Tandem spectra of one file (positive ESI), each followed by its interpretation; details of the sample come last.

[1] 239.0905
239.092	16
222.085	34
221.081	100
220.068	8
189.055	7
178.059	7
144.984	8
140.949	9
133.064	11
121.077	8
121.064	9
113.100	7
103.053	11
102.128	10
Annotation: Ion formula C12H15O5+; adduct and structure open. RT = 24.9 min.
Fragment ions: 103.053 C8H7+ | 121.064 C8H9O+ | 133.064 C9H9O+ | 189.055 C11H9O3+ | 221.081 C12H13O4+ | 239.092 C12H15O5+ (precursor)

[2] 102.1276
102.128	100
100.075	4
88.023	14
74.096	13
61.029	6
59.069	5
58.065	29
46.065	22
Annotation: C6H16N+; most likely C6H15N as [M+H]+. No structure assigned. RT = 25.6 min.
Ranked candidates for C6H15N [M+H]+: 39% Triethylamine, CCN(CC)CC | 61% not listed
Fragment ions: 46.065 C2H8N+ | 58.065 C3H8N+ | 74.096 C4H12N+ | 102.128 C6H16N+ (precursor)

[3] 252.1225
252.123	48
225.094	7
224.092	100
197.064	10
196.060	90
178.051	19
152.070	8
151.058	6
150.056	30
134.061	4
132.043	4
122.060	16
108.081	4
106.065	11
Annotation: C13H18NO4+; most likely C13H17NO4 as [M+H]+. No structure assigned. RT = 24.8 min.
Ranked candidates for C13H17NO4 [M+H]+: 43% CCOC(=O)c1cc(C(=O)OCC)c(C)nc1C | 3% CCOC(=O)c1cnc(C)c(C(=O)OCC)c1C (in silico) | 54% not listed
Fragment ions: 106.065 C7H8N+ | 122.060 C7H8NO+ | 150.056 C8H8NO2+ | 152.070 C8H10NO2+ | 178.051 C9H8NO3+ | 196.060 C9H10NO4+ | 224.092 C11H14NO4+ | 252.123 C13H18NO4+ (precursor)

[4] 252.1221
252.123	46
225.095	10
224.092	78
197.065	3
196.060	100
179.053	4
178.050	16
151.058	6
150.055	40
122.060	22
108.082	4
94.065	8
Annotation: C13H18NO4+; most likely C13H17NO4 as [M+H]+. No structure assigned. Class: Pyridines and derivatives. RT = 24.6 min.
Ranked candidates for C13H17NO4 [M+H]+: 43% CCOC(=O)c1cc(C(=O)OCC)c(C)nc1C | 3% CCOC(=O)c1cnc(C)c(C(=O)OCC)c1C (in silico) | 54% not listed
Fragment ions: 94.065 C6H8N+ | 122.060 C7H8NO+ | 150.055 C8H8NO2+ | 178.050 C9H8NO3+ | 196.060 C9H10NO4+ | 224.092 C11H14NO4+ | 252.123 C13H18NO4+ (precursor)

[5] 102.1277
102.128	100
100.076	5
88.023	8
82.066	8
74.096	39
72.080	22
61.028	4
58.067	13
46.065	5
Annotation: C6H16N+; most likely C6H15N as [M+H]+. No structure assigned. RT = 24.5 min.
Ranked candidates for C6H15N [M+H]+: 39% Triethylamine, CCN(CC)CC | 61% not listed
Fragment ions: 46.065 C2H8N+ | 72.080 C4H10N+ | 74.096 C4H12N+ | 102.128 C6H16N+ (precursor)

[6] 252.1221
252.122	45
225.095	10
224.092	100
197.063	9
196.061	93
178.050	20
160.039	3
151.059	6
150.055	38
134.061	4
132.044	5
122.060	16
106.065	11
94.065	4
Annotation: C13H18NO4+; most likely C13H17NO4 as [M+H]+. No structure assigned. RT = 24.7 min.
Ranked candidates for C13H17NO4 [M+H]+: 43% CCOC(=O)c1cc(C(=O)OCC)c(C)nc1C | 3% CCOC(=O)c1cnc(C)c(C(=O)OCC)c1C (in silico) | 54% not listed
Fragment ions: 106.065 C7H8N+ | 122.060 C7H8NO+ | 132.044 C8H6NO+ | 134.061 C8H8NO+ | 150.055 C8H8NO2+ | 178.050 C9H8NO3+ | 196.061 C9H10NO4+ | 224.092 C11H14NO4+ | 252.122 C13H18NO4+ (precursor)

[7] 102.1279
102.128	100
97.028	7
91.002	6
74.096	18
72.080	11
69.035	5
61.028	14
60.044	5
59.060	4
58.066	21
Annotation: C6H16N+; most likely C6H15N as [M+H]+. No structure assigned. RT = 25.2 min.
Ranked candidates for C6H15N [M+H]+: 40% Triethylamine, CCN(CC)CC | 5% hexylamine, CCCCCCN | 55% not listed
Fragment ions: 58.066 C3H8N+ | 72.080 C4H10N+ | 74.096 C4H12N+ | 102.128 C6H16N+ (precursor)

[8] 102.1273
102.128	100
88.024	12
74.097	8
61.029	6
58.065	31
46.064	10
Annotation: C6H16N+; most likely C6H15N as [M+H]+. No structure assigned. RT = 25.6 min.
Ranked candidates for C6H15N [M+H]+: 30% Triethylamine, CCN(CC)CC | 27% hexylamine, CCCCCCN | 8% 1,3-Dimethylbutylamine, CC(C)CC(C)N | 35% not listed
Fragment ions: 46.064 C2H8N+ | 58.065 C3H8N+ | 74.097 C4H12N+ | 102.128 C6H16N+ (precursor)

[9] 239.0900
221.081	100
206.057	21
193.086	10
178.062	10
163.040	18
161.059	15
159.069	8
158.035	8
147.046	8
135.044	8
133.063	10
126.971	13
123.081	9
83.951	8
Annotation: Ion formula C12H15O5+; adduct and structure open. RT = 24.4 min.
Fragment ions: 123.081 C8H11O+ | 135.044 C8H7O2+ | 161.059 C10H9O2+ | 178.062 C10H10O3+• | 193.086 C11H13O3+ | 206.057 C11H10O4+• | 221.081 C12H13O4+

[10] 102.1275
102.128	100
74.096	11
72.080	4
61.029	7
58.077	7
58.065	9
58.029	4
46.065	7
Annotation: C6H16N+; most likely C6H15N as [M+H]+. No structure assigned. RT = 24.7 min.
Ranked candidates for C6H15N [M+H]+: 38% Triethylamine, CCN(CC)CC | 62% not listed
Fragment ions: 46.065 C2H8N+ | 58.065 C3H8N+ | 72.080 C4H10N+ | 74.096 C4H12N+ | 102.128 C6H16N+ (precursor)

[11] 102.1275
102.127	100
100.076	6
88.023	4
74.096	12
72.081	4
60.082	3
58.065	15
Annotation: C6H16N+; most likely C6H15N as [M+H]+. No structure assigned. RT = 24.5 min.
Ranked candidates for C6H15N [M+H]+: 36% Triethylamine, CCN(CC)CC | 64% not listed
Fragment ions: 58.065 C3H8N+ | 72.081 C4H10N+ | 74.096 C4H12N+ | 102.127 C6H16N+ (precursor)

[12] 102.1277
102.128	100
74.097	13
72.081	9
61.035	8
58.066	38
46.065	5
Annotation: C6H16N+; most likely C6H15N as [M+H]+. No structure assigned. RT = 24.9 min.
Ranked candidates for C6H15N [M+H]+: 30% hexylamine, CCCCCCN | 26% Triethylamine, CCN(CC)CC | 44% not listed
Fragment ions: 46.065 C2H8N+ | 58.066 C3H8N+ | 72.081 C4H10N+ | 74.097 C4H12N+ | 102.128 C6H16N+ (precursor)

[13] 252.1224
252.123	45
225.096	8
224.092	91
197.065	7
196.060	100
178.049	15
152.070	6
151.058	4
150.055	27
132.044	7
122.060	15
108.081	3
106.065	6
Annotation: C13H18NO4+; most likely C13H17NO4 as [M+H]+. No structure assigned. Class: Pyridines and derivatives. RT = 24.7 min.
Ranked candidates for C13H17NO4 [M+H]+: 43% CCOC(=O)c1cc(C(=O)OCC)c(C)nc1C | 3% CCOC(=O)c1cnc(C)c(C(=O)OCC)c1C (in silico) | 54% not listed
Fragment ions: 106.065 C7H8N+ | 122.060 C7H8NO+ | 132.044 C8H6NO+ | 150.055 C8H8NO2+ | 152.070 C8H10NO2+ | 178.049 C9H8NO3+ | 196.060 C9H10NO4+ | 224.092 C11H14NO4+ | 252.123 C13H18NO4+ (precursor)

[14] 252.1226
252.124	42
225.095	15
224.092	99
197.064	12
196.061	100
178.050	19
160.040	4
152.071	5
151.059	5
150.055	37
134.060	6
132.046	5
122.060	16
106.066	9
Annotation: C13H18NO4+; most likely C13H17NO4 as [M+H]+. No structure assigned. RT = 24.8 min.
Ranked candidates for C13H17NO4 [M+H]+: 43% CCOC(=O)c1cc(C(=O)OCC)c(C)nc1C | 3% CCOC(=O)c1cnc(C)c(C(=O)OCC)c1C (in silico) | 54% not listed
Fragment ions: 106.066 C7H8N+ | 122.060 C7H8NO+ | 134.060 C8H8NO+ | 150.055 C8H8NO2+ | 152.071 C8H10NO2+ | 178.050 C9H8NO3+ | 196.061 C9H10NO4+ | 224.092 C11H14NO4+ | 252.124 C13H18NO4+ (precursor)

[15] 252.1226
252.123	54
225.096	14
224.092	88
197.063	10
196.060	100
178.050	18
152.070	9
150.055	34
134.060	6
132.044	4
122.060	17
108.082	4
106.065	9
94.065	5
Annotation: C13H18NO4+; most likely C13H17NO4 as [M+H]+. No structure assigned. RT = 24.7 min.
Ranked candidates for C13H17NO4 [M+H]+: 43% CCOC(=O)c1cc(C(=O)OCC)c(C)nc1C | 3% CCOC(=O)c1cnc(C)c(C(=O)OCC)c1C (in silico) | 54% not listed
Fragment ions: 94.065 C6H8N+ | 106.065 C7H8N+ | 122.060 C7H8NO+ | 132.044 C8H6NO+ | 134.060 C8H8NO+ | 150.055 C8H8NO2+ | 152.070 C8H10NO2+ | 178.050 C9H8NO3+ | 196.060 C9H10NO4+ | 224.092 C11H14NO4+ | 252.123 C13H18NO4+ (precursor)

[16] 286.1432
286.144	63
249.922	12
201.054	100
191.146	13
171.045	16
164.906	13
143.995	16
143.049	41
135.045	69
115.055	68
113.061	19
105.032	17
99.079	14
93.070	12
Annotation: Ion formula C17H20NO3+; adduct and structure open. RT = 24.5 min.
Fragment ions: 93.070 C7H9+ | 113.061 C6H9O2+ | 115.055 C9H7+ | 135.045 C8H7O2+ | 143.049 C10H7O+ | 171.045 C11H7O2+ | 201.054 C12H9O3+ | 286.144 C17H20NO3+ (precursor)

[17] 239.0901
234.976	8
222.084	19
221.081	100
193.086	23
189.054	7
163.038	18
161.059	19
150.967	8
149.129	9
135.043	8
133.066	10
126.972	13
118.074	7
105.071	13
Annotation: Ion formula C12H15O5+; adduct and structure open. RT = 24.3 min.
Fragment ions: 133.066 C9H9O+ | 135.043 C8H7O2+ | 161.059 C10H9O2+ | 163.038 C9H7O3+ | 189.054 C11H9O3+ | 193.086 C11H13O3+ | 221.081 C12H13O4+

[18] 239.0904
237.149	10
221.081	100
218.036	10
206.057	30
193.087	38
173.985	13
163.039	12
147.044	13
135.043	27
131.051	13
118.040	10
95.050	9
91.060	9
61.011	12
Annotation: Ion formula C12H15O5+; adduct and structure open. RT = 24.5 min.
Ranked candidates for C12H14O5 [M+H]+: 24% 3,4,5-Trimethoxycinnamic acid, COc1cc(C=CC(=O)O)cc(OC)c1OC | 76% not listed
Fragment ions: 135.043 C8H7O2+ | 147.044 C9H7O2+ | 163.039 C9H7O3+ | 206.057 C11H10O4+• | 221.081 C12H13O4+

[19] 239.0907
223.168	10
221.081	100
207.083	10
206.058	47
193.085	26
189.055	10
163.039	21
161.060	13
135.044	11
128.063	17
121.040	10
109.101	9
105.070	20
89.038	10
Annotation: Ion formula C12H15O5+; adduct and structure open. RT = 24.5 min.
Ranked candidates for C12H14O5 [M+H]+: 4% 5,6-dimethoxymellein, COc1cc(O)c2c(c1OC)CC(C)OC2=O | 3% COc1cc2c(c(O)c1OC)C(=O)OC(C)C2 | 3% COc1cc2c(c(OC)c1C(=O)O)OC(C)C2 | 90% not listed
Fragment ions: 89.038 C7H5+ | 105.070 C8H9+ | 109.101 C8H13+ | 135.044 C8H7O2+ | 161.060 C10H9O2+ | 163.039 C9H7O3+ | 189.055 C11H9O3+ | 206.058 C11H10O4+• | 221.081 C12H13O4+

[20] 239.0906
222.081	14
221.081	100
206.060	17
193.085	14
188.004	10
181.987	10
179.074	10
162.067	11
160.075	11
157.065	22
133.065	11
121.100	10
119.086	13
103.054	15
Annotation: Ion formula C12H15O5+; adduct and structure open. RT = 25.2 min.
Fragment ions: 103.054 C8H7+ | 119.086 C9H11+ | 133.065 C9H9O+ | 157.065 C11H9O+ | 162.067 C10H10O2+• | 221.081 C12H13O4+

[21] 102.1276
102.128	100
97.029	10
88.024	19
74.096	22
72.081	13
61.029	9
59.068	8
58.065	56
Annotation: C6H16N+; most likely C6H15N as [M+H]+. No structure assigned. Class: Organonitrogen compounds. RT = 24.7 min.
Ranked candidates for C6H15N [M+H]+: 39% Triethylamine, CCN(CC)CC | 61% not listed
Fragment ions: 58.065 C3H8N+ | 72.081 C4H10N+ | 74.096 C4H12N+ | 102.128 C6H16N+ (precursor)

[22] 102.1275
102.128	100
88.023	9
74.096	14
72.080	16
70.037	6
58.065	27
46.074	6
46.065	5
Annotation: C6H16N+; most likely C6H15N as [M+H]+. No structure assigned. RT = 24.4 min.
Ranked candidates for C6H15N [M+H]+: 39% Triethylamine, CCN(CC)CC | 61% not listed
Fragment ions: 46.065 C2H8N+ | 58.065 C3H8N+ | 72.080 C4H10N+ | 74.096 C4H12N+ | 102.128 C6H16N+ (precursor)

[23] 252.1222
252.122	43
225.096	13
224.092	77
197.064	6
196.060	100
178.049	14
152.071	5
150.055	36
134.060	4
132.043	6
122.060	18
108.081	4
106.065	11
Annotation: C13H18NO4+; most likely C13H17NO4 as [M+H]+. No structure assigned. RT = 24.7 min.
Ranked candidates for C13H17NO4 [M+H]+: 43% CCOC(=O)c1cc(C(=O)OCC)c(C)nc1C | 3% CCOC(=O)c1cnc(C)c(C(=O)OCC)c1C (in silico) | 54% not listed
Fragment ions: 106.065 C7H8N+ | 122.060 C7H8NO+ | 134.060 C8H8NO+ | 150.055 C8H8NO2+ | 152.071 C8H10NO2+ | 178.049 C9H8NO3+ | 196.060 C9H10NO4+ | 224.092 C11H14NO4+ | 252.122 C13H18NO4+ (precursor)

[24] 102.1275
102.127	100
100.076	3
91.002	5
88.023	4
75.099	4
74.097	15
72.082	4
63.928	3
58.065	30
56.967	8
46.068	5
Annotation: C6H16N+; most likely C6H15N as [M+H]+. No structure assigned. Class: Organonitrogen compounds. RT = 25.2 min.
Ranked candidates for C6H15N [M+H]+: 37% Triethylamine, CCN(CC)CC | 63% not listed
Fragment ions: 58.065 C3H8N+ | 74.097 C4H12N+ | 102.127 C6H16N+ (precursor)

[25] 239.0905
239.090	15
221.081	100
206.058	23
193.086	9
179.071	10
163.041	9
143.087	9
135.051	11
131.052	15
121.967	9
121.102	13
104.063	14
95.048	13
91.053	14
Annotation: Ion formula C12H15O5+; adduct and structure open. RT = 25.6 min.
Fragment ions: 104.063 C8H8+• | 121.102 C9H13+ | 179.071 C10H11O3+ | 193.086 C11H13O3+ | 206.058 C11H10O4+• | 221.081 C12H13O4+ | 239.090 C12H15O5+ (precursor)

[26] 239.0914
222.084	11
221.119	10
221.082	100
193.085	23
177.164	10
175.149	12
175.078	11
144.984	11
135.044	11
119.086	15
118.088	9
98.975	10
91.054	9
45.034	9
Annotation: Ion formula C12H15O5+; adduct and structure open. RT = 25.6 min.
Fragment ions: 45.034 C2H5O+ | 91.054 C7H7+ | 119.086 C9H11+ | 135.044 C8H7O2+ | 193.085 C11H13O3+ | 221.082 C12H13O4+

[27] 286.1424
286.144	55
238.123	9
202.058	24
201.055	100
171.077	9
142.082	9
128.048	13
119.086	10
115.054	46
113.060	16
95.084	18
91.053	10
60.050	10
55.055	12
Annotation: Ion formula C17H20NO3+; adduct and structure open. RT = 24.4 min.
Fragment ions: 55.055 C4H7+ | 113.060 C6H9O2+ | 115.054 C9H7+ | 119.086 C9H11+ | 201.055 C12H9O3+ | 238.123 C16H16NO+ | 286.144 C17H20NO3+ (precursor)

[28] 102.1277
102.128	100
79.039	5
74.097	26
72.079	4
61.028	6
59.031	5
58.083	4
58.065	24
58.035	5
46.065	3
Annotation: C6H16N+; most likely C6H15N as [M+H]+. No structure assigned. RT = 25.0 min.
Ranked candidates for C6H15N [M+H]+: 38% Triethylamine, CCN(CC)CC | 62% not listed
Fragment ions: 46.065 C2H8N+ | 58.065 C3H8N+ | 74.097 C4H12N+ | 102.128 C6H16N+ (precursor)

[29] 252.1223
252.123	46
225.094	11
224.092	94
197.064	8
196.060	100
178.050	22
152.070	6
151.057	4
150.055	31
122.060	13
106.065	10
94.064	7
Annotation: C13H18NO4+; most likely C13H17NO4 as [M+H]+. No structure assigned. Class: Pyridines and derivatives. RT = 24.7 min.
Ranked candidates for C13H17NO4 [M+H]+: 43% CCOC(=O)c1cc(C(=O)OCC)c(C)nc1C | 3% CCOC(=O)c1cnc(C)c(C(=O)OCC)c1C (in silico) | 54% not listed
Fragment ions: 94.064 C6H8N+ | 106.065 C7H8N+ | 122.060 C7H8NO+ | 150.055 C8H8NO2+ | 178.050 C9H8NO3+ | 196.060 C9H10NO4+ | 224.092 C11H14NO4+ | 252.123 C13H18NO4+ (precursor)

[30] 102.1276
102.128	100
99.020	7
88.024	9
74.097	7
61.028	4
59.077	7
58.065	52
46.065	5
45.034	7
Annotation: C6H16N+; most likely C6H15N as [M+H]+. No structure assigned. RT = 25.6 min.
Ranked candidates for C6H15N [M+H]+: 38% Triethylamine, CCN(CC)CC | 62% not listed
Fragment ions: 46.065 C2H8N+ | 58.065 C3H8N+ | 74.097 C4H12N+ | 102.128 C6H16N+ (precursor)

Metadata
Source: Stereospermum acuminatissimum
Study design: Dereplication of iridoid-type compounds in an extract of Stereospermum acuminatissimum using GNPS molecular networking.
Title: extraction of irridoids from stereospermum genus.
Keywords: iridoids
